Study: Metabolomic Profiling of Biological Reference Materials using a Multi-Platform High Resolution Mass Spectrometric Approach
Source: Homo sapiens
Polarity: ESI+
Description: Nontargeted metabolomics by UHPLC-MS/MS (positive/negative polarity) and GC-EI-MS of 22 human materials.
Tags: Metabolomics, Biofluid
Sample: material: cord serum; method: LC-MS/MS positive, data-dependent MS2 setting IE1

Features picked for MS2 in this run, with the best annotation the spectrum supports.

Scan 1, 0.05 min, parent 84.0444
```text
- 84.0444; 1000 precursor
- 69.0195; 48
- 65.9943; 54
- 56.0498; 294 C3H6N+ (CO lost)
```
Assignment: C4H6NO+; most likely C4H5NO as [M+H]+. No structure assigned. (p = 0.90).
Possible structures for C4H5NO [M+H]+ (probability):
  2-(methylamino)cycloprop-2-en-1-one, CNc1cc1=O, p=0.11
  allyl isocyanate, C=CCN=C=O, p=0.06
  3-ethenylaziridin-2-one, C=CC1NC1=O, p=0.04
  other, p=0.79

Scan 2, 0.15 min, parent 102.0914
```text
- 102.0914; 1000 precursor
- 97.0077; 413
- 87.0679; 555
- 85.0285; 129
- 84.0888; 79
- 84.0444; 79
- 74.0964; 179 C4H12N+ (CO lost)
- 74.0599; 73 C3H8NO+ (C2H4 lost)
- 60.0447; 693 C2H6NO+ (C3H6 lost)
- 58.0654; 145 C3H8N+ (C2H4O lost)
```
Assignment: The ion is C5H12NO+. (p = 1.00)

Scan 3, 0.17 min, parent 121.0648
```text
- 118.0350; 145
- 100.0244; 214
- 96.0444; 116
- 95.0858; 214
- 95.0490; 1000 C6H7O+ (C2H2 lost)
- 81.0699; 524
- 80.0493; 466
- 79.0542; 265 C6H7+ (C2H2O lost)
- 79.0181; 208 C5H3O+ (C3H6 lost)
- 67.0544; 259 C5H7+ (C3H2O lost)
```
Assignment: The ion is C8H9O+. (p = 1.00)

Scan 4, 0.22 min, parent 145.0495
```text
- 145.0495; 216 precursor
- 127.0389; 280 C6H7O3+ (H2O lost)
- 122.0191; 58
- 121.9662; 108
- 116.9661; 153
- 99.0440; 1000 C5H7O2+ (CH2O2 lost)
- 85.0286; 70 C4H5O2+ (C2H4O2 lost)
- 81.0335; 88 C5H5O+ (CH2O2 + H2O lost)
- 71.0492; 275 C4H7O+ (C2H2O3 lost)
- 53.0390; 46 C4H5+ (C2H4O4 lost)
```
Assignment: The ion is C6H9O4+. (p = 1.00)

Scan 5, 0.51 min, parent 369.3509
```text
- 369.3512; 1000 precursor
- 175.1483; 88 C13H19+
- 161.1321; 169 C12H17+
- 149.1328; 98 C11H17+
- 147.1168; 306 C11H15+
- 121.1006; 76 C9H13+
- 109.1014; 139 C8H13+
- 95.0854; 126 C7H11+
- 83.0852; 132 C6H11+
- 81.0697; 71 C6H9+
```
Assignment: The ion is C27H45+. (p = 1.00).
Possible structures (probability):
  Cholesterol, CC(C)CCCC(C)C1CCC2C3CC=C4CC(O)CCC4(C)C3CCC12C as [M+H-H2O]+, p=0.17
  CCCCCCC(C)C1CCC2C3CC=C4CC(O)CCC4(C)C3CCC12C as [M+H-H2O]+, p=0.06
  CC(C)CCCC(C)C1CCC2C3CC(O)C4=CCCCC4(C)C3CCC12C as [M+H-H2O]+, p=0.06
  5-beta-cholestan-3-beta,6-beta-diol, CC(C)CCCC(C)C1CCC2C3CC(O)C4CC(O)CCC4(C)C3CCC12C as [M+H-2H2O]+, p=0.06
  5alpha-Hydroxycholesterol, CC(C)CCCC(C)C1CCC2C3CCC4(O)CC(O)CCC4(C)C3CCC12C as [M+H-2H2O]+, p=0.05
  other, p=0.60
